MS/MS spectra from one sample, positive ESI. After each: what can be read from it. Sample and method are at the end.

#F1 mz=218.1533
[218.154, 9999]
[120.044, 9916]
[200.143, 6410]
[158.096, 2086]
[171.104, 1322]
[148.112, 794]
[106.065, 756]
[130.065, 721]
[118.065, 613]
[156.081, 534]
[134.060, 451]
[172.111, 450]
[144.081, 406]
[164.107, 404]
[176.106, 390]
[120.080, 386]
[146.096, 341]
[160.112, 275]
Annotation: Ion C14H20NO+, likely [M+H]+ of C14H19NO; structure open. Retention time: 4.4 min.
Peak formulas, by exact mass: 218.154: C14H20NO+ (precursor); 200.143: C14H18N+; 172.111: C12H14N+; 171.104: C12H13N+•; 164.107: C10H14NO+; 158.096: C11H12N+; 156.081: C11H10N+; 148.112: C10H14N+; 144.081: C10H10N+; 134.060: C8H8NO+; 130.065: C9H8N+; 120.044: C7H6NO+; 118.065: C8H8N+; 106.065: C7H8N+

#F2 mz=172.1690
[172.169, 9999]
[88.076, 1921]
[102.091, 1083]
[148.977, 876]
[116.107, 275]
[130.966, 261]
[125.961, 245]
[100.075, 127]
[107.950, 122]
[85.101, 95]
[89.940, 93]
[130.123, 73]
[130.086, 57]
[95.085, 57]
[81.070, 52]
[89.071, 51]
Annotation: Ion C10H22NO+, likely [M+H]+ of C10H21NO; structure open. Retention time: 4.1 min.
Peak formulas, by exact mass: 172.169: C10H22NO+ (precursor); 116.107: C6H14NO+; 102.091: C5H12NO+; 100.075: C5H10NO+; 88.076: C4H10NO+; 85.101: C6H13+
Ranked candidates for C10H21NO [M+H]+: Decanamide, CCCCCCCCCC(N)=O, p=12%; N,N-Dimethyloctanamide, CCCCCCCC(=O)N(C)C, p=7%; something else, p=81%

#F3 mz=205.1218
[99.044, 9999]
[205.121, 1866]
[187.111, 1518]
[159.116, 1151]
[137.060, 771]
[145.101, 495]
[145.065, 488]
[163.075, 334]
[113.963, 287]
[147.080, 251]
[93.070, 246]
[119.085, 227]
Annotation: The ion is C13H17O2+. Retention time: 3.9 min.
Peak formulas, by exact mass: 205.121: C13H17O2+ (precursor); 187.111: C13H15O+; 159.116: C12H15+; 145.101: C11H13+; 145.065: C10H9O+; 137.060: C8H9O2+; 99.044: C5H7O2+

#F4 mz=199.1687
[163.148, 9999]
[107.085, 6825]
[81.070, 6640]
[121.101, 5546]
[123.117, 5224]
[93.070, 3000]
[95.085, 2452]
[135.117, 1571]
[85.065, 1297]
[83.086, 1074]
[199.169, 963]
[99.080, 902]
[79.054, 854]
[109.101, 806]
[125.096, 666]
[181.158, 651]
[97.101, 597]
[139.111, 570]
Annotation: Ion C12H23O2+, likely [M+H]+ of C12H22O2; structure open. Retention time: 3.9 min.
Peak formulas, by exact mass: 199.169: C12H23O2+ (precursor); 181.158: C12H21O+; 163.148: C12H19+; 139.111: C9H15O+; 135.117: C10H15+; 125.096: C8H13O+; 123.117: C9H15+; 121.101: C9H13+; 109.101: C8H13+; 107.085: C8H11+; 99.080: C6H11O+; 97.101: C7H13+; 95.085: C7H11+; 93.070: C7H9+; 85.065: C5H9O+; 83.086: C6H11+; 81.070: C6H9+; 79.054: C6H7+

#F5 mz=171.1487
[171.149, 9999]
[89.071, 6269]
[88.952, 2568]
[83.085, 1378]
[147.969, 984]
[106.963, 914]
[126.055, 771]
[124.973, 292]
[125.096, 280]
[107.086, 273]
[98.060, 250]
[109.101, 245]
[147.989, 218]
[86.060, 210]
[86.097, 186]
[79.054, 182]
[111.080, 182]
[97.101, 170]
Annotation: Ion C9H19N2O+, likely [M+H]+ of C9H18N2O; structure open. Retention time: 3.9 min.
Peak formulas, by exact mass: 171.149: C9H19N2O+ (precursor); 125.096: C8H13O+; 107.086: C8H11+; 89.071: C3H9N2O+; 83.085: C6H11+
Ranked candidates for C9H18N2O [M+H]+: 2-amino-N-cyclohexylpropanamide, CC(N)C(=O)NC1CCCCC1, p=14%; 1-Cyclohexyl-3-ethylurea, CCNC(=O)NC1CCCCC1, p=6%; something else, p=80%

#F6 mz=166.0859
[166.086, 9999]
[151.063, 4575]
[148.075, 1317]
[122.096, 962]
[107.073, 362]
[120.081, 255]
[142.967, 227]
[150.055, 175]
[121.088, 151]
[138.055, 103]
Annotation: The ion is C9H12NO2+. Class: Benzene and substituted derivatives. Retention time: 4.3 min.
Peak formulas, by exact mass: 166.086: C9H12NO2+ (precursor); 151.063: C8H9NO2+•; 148.075: C9H10NO+; 122.096: C8H12N+; 120.081: C8H10N+

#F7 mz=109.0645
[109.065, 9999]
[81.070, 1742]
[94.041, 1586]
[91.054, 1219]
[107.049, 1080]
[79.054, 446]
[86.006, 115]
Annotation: Ion C7H9O+, likely [M+H]+ of C7H8O; structure open. Class: Phenols. Retention time: 4.3 min.
Peak formulas, by exact mass: 109.065: C7H9O+ (precursor); 94.041: C6H6O+•; 91.054: C7H7+; 81.070: C6H9+; 79.054: C6H7+
Ranked candidates for C7H8O [M+H]+: O-Cresol, Cc1ccccc1O, p=33%; p-cresol, Cc1ccc(O)cc1, p=6%; Cc1cccc(O)c1, p=4%; something else, p=57%

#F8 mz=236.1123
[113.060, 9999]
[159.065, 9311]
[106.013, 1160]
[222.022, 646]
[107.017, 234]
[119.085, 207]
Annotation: The ion is C9H18NO6+. Retention time: 4.0 min.
Peak formulas, by exact mass: 159.065: C7H11O4+; 113.060: C6H9O2+; 106.013: C2H4NO4+
Ranked candidates for C9H14O6 [M+NH4]+: triacetin, CC(=O)OCC(COC(C)=O)OC(C)=O, p=30%; COC1OC(C(=O)O)C2OC(C)(C)OC12, p=3%; something else, p=67%

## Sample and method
Sample origin: Homo sapiens
MS platform: Q Exactive
Extract: methanol-water (1:1)
Material: tooth powder
Method: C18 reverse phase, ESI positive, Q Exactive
Clinical group: no disease reported
Data set: phase2 1000 teeth
Accession: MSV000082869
